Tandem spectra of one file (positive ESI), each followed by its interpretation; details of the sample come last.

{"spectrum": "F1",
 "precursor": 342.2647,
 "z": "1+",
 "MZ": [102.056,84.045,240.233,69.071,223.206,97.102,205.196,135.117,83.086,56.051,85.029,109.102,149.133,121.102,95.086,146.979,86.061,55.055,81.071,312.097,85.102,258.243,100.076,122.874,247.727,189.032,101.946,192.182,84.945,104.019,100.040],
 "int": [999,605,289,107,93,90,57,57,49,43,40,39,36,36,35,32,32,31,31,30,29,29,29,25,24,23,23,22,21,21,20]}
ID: Composition C19H36NO4+; not identified further. Confidence 0.99. RT = 971 s.
Peak assignments: 56.051 = C3H6N+; 69.071 = C5H9+; 83.086 = C6H11+; 84.045 = C4H6NO+; 85.029 = C4H5O2+; 97.102 = C7H13+; 102.056 = C4H8NO2+; 135.117 = C10H15+; 205.196 = C15H25+; 223.206 = C15H27O+; 240.233 = C15H30NO+

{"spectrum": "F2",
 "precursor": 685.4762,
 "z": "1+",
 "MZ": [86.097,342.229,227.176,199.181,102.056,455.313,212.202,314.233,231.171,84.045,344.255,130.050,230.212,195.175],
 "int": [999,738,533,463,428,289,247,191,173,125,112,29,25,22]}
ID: C35H65N4O9+; most likely C35H64N4O9 as [M+H]+. No structure assigned. Confidence 0.99. RT = 971 s.
Peak assignments: 84.045 = C4H6NO+; 86.097 = C5H12N+; 102.056 = C4H8NO2+; 199.181 = C11H23N2O+; 212.202 = C13H26NO+; 227.176 = C12H23N2O2+; 231.171 = C11H23N2O3+; 314.233 = C17H32NO4+; 342.229 = C18H32NO5+; 344.255 = C17H34N3O4+; 455.313 = C24H43N2O6+

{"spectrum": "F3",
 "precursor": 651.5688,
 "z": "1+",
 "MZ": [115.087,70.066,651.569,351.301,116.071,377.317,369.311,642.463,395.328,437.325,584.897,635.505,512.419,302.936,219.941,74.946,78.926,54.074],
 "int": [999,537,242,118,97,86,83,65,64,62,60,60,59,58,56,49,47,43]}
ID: C39H75N2O5+; most likely C39H74N2O5 as [M+H]+. No structure assigned. Confidence 0.95. RT = 974 s.
Peak assignments: 70.066 = C4H8N+; 115.087 = C5H11N2O+; 116.071 = C5H10NO2+; 377.317 = C23H41N2O2+; 395.328 = C23H43N2O3+; 651.569 = C39H75N2O5+ (precursor)
Possible structures for C39H74N2O5 [M+H]+ (probability): CCCCCCCCC=CCCCCCCCC(=O)OC(CCCCCCCCCCCCC)CC(=O)NC(CCCN)C(=O)O (in silico) 0.12; CCCCCCCCC=CCCCCCCCC(=O)OC(CCCCCCCC)CCCCCCC(=O)NC(CCCN)C(=O)O 0.08; CCCCCCC=CCCCCCCCC(=O)OC(CCCCCCCCC)CCCCCCCC(=O)NC(CCCN)C(=O)O 0.05; something else 0.75

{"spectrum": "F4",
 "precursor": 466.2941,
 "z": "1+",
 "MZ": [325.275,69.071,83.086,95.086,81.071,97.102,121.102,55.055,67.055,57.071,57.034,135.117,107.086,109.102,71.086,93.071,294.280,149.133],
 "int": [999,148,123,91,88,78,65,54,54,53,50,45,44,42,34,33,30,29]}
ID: Fragments are those of a lysophosphatidylethanolamine. Mass fits LPE 17:1, C22H44NO7P, as [M+H]+. The chain is known only by its carbons and double bonds. RT = 974 s.
Peak assignments: 55.055 = C4H7+; 57.034 = C3H5O+; 57.071 = C4H9+; 67.055 = C5H7+; 69.071 = C5H9+; 81.071 = C6H9+; 83.086 = C6H11+; 95.086 = C7H11+; 97.102 = C7H13+; 107.086 = C8H11+; 109.102 = C8H13+; 121.102 = C9H13+; 135.117 = C10H15+; 325.275 = C20H37O3+

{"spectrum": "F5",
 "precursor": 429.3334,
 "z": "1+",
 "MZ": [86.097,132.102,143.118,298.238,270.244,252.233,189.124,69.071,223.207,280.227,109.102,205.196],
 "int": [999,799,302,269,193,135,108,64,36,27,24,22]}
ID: C23H45N2O5+; most likely C23H44N2O5 as [M+H]+. No structure assigned. Likely class: Carboxylic acids and derivatives. Confidence 0.99. RT = 975 s.
Peak assignments: 69.071 = C5H9+; 86.097 = C5H12N+; 132.102 = C6H14NO2+; 143.118 = C7H15N2O+; 189.124 = C8H17N2O3+; 252.233 = C16H30NO+; 270.244 = C16H32NO2+; 298.238 = C17H32NO3+

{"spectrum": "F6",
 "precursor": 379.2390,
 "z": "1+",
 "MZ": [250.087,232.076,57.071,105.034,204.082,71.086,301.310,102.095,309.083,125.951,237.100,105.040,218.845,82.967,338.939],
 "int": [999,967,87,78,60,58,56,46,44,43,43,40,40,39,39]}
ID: Octocrylene, CCCCC(CC)COC(=O)C(C#N)=C(c1ccccc1)c1ccccc1; C24H27NO2, [M+NH4]+. No standard was run. Confidence 0.95. RT = 976 s.
Peak assignments: 57.071 = C4H9+ (piece *CCCC); 71.086 = C5H11+; 105.034 = C7H5O+; 204.082 = C15H10N+ (piece *C(C#N)=C(c1ccccc1)c1ccccc1); 250.087 = C16H12NO2+ (piece *OC(=O)C(C#N)=C(c1ccccc1)c1ccccc1)
Possible structures for C24H27NO2 [M+NH4]+ (probability): Octocrylene, CCCCC(CC)COC(=O)C(C#N)=C(c1ccccc1)c1ccccc1 0.95; something else 0.05

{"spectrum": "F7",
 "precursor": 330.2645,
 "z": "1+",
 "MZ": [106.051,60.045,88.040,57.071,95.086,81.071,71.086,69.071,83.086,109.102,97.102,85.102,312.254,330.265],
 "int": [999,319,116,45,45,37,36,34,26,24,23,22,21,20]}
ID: C18H36NO4+; most likely C18H35NO4 as [M+H]+. No structure assigned. Likely class: Carboxylic acids and derivatives. Confidence 1.00. RT = 977 s.
Peak assignments: 57.071 = C4H9+; 60.045 = C2H6NO+; 88.040 = C3H6NO2+; 95.086 = C7H11+; 106.051 = C3H8NO3+; 330.265 = C18H36NO4+ (precursor)

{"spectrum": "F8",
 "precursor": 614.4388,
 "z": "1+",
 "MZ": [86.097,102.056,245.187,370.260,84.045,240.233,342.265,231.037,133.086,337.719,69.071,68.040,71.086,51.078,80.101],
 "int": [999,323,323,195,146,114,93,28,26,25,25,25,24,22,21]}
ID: C32H60N3O8+; most likely C32H59N3O8 as [M+H]+. No structure assigned. Confidence 0.99. RT = 977 s.
Peak assignments: 84.045 = C4H6NO+; 86.097 = C5H12N+; 102.056 = C4H8NO2+; 240.233 = C15H30NO+; 245.187 = C12H25N2O3+; 342.265 = C19H36NO4+; 370.260 = C20H36NO5+

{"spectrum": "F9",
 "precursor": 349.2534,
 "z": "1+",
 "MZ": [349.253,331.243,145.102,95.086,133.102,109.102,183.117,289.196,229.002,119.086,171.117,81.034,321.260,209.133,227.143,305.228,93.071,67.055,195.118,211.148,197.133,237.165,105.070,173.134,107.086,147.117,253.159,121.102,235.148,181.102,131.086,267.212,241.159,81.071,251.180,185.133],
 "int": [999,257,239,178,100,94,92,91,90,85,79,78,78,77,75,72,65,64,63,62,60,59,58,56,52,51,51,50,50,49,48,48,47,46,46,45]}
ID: Composition C25H33O+; not identified further. Confidence 0.98. RT = 978 s.
Peak assignments: 67.055 = C5H7+; 81.034 = C5H5O+; 81.071 = C6H9+; 93.071 = C7H9+; 95.086 = C7H11+; 105.070 = C8H9+; 107.086 = C8H11+; 109.102 = C8H13+; 119.086 = C9H11+; 121.102 = C9H13+; 131.086 = C10H11+; 133.102 = C10H13+; 145.102 = C11H13+; 147.117 = C11H15+; 171.117 = C13H15+; 173.134 = C13H17+; 181.102 = C14H13+; 183.117 = C14H15+; 185.133 = C14H17+; 195.118 = C15H15+; 197.133 = C15H17+; 209.133 = C16H17+; 211.148 = C16H19+; 227.143 = C16H19O+; 235.148 = C18H19+; 237.165 = C18H21+; 241.159 = C17H21O+; 251.180 = C19H23+ loss of C6H10O; 253.159 = C18H21O+ loss of C7H12; 267.212 = C20H27+ loss of C5H6O; 289.196 = C22H25+ loss of C3H8O; 305.228 = C23H29+ loss of C2H4O; 321.260 = C24H33+ loss of CO; 331.243 = C25H31+ loss of H2O; 349.253 = C25H33O+ (precursor)

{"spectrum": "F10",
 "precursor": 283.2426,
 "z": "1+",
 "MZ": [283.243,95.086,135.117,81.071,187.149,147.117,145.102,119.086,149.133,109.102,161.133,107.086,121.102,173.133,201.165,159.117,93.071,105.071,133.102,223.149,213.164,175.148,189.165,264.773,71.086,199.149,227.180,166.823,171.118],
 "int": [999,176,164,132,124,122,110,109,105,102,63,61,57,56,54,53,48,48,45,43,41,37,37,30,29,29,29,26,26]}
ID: Composition C21H31+; not identified further. Confidence 0.95. RT = 980 s.
Peak assignments: 71.086 = C5H11+; 81.071 = C6H9+; 93.071 = C7H9+; 95.086 = C7H11+; 105.071 = C8H9+; 107.086 = C8H11+; 109.102 = C8H13+; 119.086 = C9H11+; 121.102 = C9H13+; 133.102 = C10H13+; 135.117 = C10H15+; 145.102 = C11H13+; 147.117 = C11H15+; 149.133 = C11H17+; 159.117 = C12H15+; 161.133 = C12H17+; 171.118 = C13H15+; 173.133 = C13H17+; 175.148 = C13H19+; 187.149 = C14H19+ loss of C7H12; 189.165 = C14H21+ loss of C7H10; 199.149 = C15H19+ loss of C6H12; 201.165 = C15H21+ loss of C6H10; 213.164 = C16H21+ loss of C5H10; 227.180 = C17H23+ loss of C4H8; 283.243 = C21H31+ (precursor)
Possible structures for C21H34O2 [M+H-2H2O]+ (probability): C=CC1CCC2C3C(O)CC4CC(O)CCC4(C)C3CCC12C 0.16; C=CC1CCC2C3CCC4CC(O)CCC4(C)C3CC(O)C12C 0.09; something else 0.75

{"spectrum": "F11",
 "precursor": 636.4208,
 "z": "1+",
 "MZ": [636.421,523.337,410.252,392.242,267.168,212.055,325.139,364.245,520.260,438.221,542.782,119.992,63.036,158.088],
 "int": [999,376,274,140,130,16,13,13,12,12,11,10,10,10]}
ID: C32H59N3NaO8+; most likely C32H59N3O8 as [M+Na]+. No structure assigned. Confidence 0.99. RT = 981 s.
Peak assignments: 212.055 = C7H11NNaO5+; 267.168 = C12H24N2NaO3+; 392.242 = C20H35NNaO5+; 523.337 = C26H48N2NaO7+; 636.421 = C32H59N3NaO8+ (precursor)

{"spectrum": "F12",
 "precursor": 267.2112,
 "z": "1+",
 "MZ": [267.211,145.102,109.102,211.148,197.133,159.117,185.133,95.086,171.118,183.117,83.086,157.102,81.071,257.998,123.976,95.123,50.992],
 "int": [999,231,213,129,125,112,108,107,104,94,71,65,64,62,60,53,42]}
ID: Composition C20H27+; not identified further. Confidence 0.99. RT = 982 s.
Peak assignments: 81.071 = C6H9+; 83.086 = C6H11+; 95.086 = C7H11+; 109.102 = C8H13+; 145.102 = C11H13+; 157.102 = C12H13+; 159.117 = C12H15+; 171.118 = C13H15+ loss of C7H12; 183.117 = C14H15+ loss of C6H12; 185.133 = C14H17+ loss of C6H10; 197.133 = C15H17+ loss of C5H10; 211.148 = C16H19+ loss of C4H8; 267.211 = C20H27+ (precursor)

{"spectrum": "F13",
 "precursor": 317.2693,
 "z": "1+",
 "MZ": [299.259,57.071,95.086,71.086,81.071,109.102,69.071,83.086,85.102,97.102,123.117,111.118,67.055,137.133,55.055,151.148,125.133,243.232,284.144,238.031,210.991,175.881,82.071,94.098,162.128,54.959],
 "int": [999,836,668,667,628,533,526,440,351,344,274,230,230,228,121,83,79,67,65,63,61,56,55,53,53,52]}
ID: [M+H]+ of MG 15:0, C18H36O4. Confidence 0.92. RT = 982 s.
Peak assignments: 55.055 = C4H7+; 57.071 = C4H9+; 67.055 = C5H7+; 69.071 = C5H9+; 71.086 = C5H11+; 81.071 = C6H9+; 83.086 = C6H11+; 85.102 = C6H13+; 95.086 = C7H11+; 97.102 = C7H13+; 109.102 = C8H13+; 111.118 = C8H15+; 123.117 = C9H15+; 125.133 = C9H17+; 137.133 = C10H17+; 151.148 = C11H19+; 243.232 = C15H31O2+ loss of C3H6O2; 299.259 = C18H35O3+ loss of H2O

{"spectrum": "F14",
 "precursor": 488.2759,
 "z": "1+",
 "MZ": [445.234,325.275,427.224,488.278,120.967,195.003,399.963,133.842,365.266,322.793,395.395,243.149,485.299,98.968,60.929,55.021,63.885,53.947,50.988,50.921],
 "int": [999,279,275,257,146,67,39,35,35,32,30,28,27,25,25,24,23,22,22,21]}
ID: C22H44NNaO7P+; most likely C22H44NO7P as [M+Na]+. No structure assigned. Confidence 0.98. RT = 985 s.
Peak assignments: 195.003 = C3H9NaO6P+; 325.275 = C20H37O3+; 427.224 = C20H37NaO6P+ loss of C2H7NO; 445.234 = C20H39NaO7P+ loss of C2H5N; 488.278 = C22H44NNaO7P+ (precursor)

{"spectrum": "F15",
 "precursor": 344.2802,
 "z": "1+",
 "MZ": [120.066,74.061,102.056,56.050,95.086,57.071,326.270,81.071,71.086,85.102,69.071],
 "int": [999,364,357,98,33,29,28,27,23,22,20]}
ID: Composition C19H38NO4+; not identified further. Confidence 1.00. RT = 985 s.
Peak assignments: 56.050 = C3H6N+; 74.061 = C3H8NO+; 102.056 = C4H8NO2+; 120.066 = C4H10NO3+

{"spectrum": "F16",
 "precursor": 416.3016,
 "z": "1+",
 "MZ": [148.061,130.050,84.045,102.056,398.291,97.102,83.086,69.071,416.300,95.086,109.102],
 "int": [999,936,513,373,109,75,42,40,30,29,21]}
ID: C22H42NO6+; most likely C22H41NO6 as [M+H]+. No structure assigned. Confidence 1.00. RT = 985 s.
Peak assignments: 69.071 = C5H9+; 83.086 = C6H11+; 84.045 = C4H6NO+; 97.102 = C7H13+; 102.056 = C4H8NO2+; 130.050 = C5H8NO3+; 148.061 = C5H10NO4+; 398.291 = C22H40NO5+ loss of H2O; 416.300 = C22H42NO6+ (precursor)
Possible structures for C22H41NO6 [M+H]+ (probability): CCCCCCCCCCCCCCC(O)CC(=O)NC(CCC(=O)O)C(=O)O (in silico) 0.19; something else 0.81

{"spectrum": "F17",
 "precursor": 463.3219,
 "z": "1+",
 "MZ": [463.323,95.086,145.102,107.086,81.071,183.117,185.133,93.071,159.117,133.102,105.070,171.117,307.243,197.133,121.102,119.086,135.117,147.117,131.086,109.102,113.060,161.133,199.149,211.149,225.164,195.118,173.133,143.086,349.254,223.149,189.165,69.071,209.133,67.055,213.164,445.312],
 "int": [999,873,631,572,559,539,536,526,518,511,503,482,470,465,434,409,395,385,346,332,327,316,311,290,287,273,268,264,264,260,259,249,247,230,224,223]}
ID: The ion is best explained as C31H43O3+. RT = 989 s.
Peak assignments: 67.055 = C5H7+; 69.071 = C5H9+; 81.071 = C6H9+; 93.071 = C7H9+; 95.086 = C7H11+; 105.070 = C8H9+; 107.086 = C8H11+; 109.102 = C8H13+; 113.060 = C6H9O2+; 119.086 = C9H11+; 121.102 = C9H13+; 131.086 = C10H11+; 133.102 = C10H13+; 135.117 = C10H15+; 143.086 = C11H11+; 145.102 = C11H13+; 147.117 = C11H15+; 159.117 = C12H15+; 161.133 = C12H17+; 171.117 = C13H15+; 173.133 = C13H17+; 183.117 = C14H15+; 185.133 = C14H17+; 189.165 = C14H21+; 195.118 = C15H15+; 197.133 = C15H17+; 199.149 = C15H19+; 209.133 = C16H17+; 211.149 = C16H19+; 213.164 = C16H21+; 223.149 = C17H19+; 225.164 = C17H21+; 307.243 = C23H31+; 349.254 = C25H33O+; 445.312 = C31H41O2+ loss of H2O; 463.323 = C31H43O3+ (precursor)

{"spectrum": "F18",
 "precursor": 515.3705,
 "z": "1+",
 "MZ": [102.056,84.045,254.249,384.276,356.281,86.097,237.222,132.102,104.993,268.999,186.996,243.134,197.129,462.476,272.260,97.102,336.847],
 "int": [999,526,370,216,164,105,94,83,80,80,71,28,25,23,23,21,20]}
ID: C27H51N2O7+; most likely C27H50N2O7 as [M+H]+. No structure assigned. Confidence 0.99. RT = 991 s.
Peak assignments: 84.045 = C4H6NO+; 86.097 = C5H12N+; 102.056 = C4H8NO2+; 132.102 = C6H14NO2+; 237.222 = C16H29O+; 254.249 = C16H32NO+; 356.281 = C20H38NO4+; 384.276 = C21H38NO5+
Possible structures for C27H50N2O7 [M+H]+ (probability): CCCCCCCCCCCCCC(O)CC(=O)NC(CCC(=O)O)C(=O)NC(CC(C)C)C(=O)O (in silico) 0.06; CCCCCCCCCCCCCC(O)CC(=O)NC(CCC(=O)O)C(=O)NC(C(=O)O)C(C)CC (in silico) 0.05; something else 0.89

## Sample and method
Organism: Bacillus amyloliquefaciens
Instrument: Q Exactive
Preparation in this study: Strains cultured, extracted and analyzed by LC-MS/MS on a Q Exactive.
Strain: GZYCT-4
Dataset: Tiny Earth JGI strains Batch 1
MassIVE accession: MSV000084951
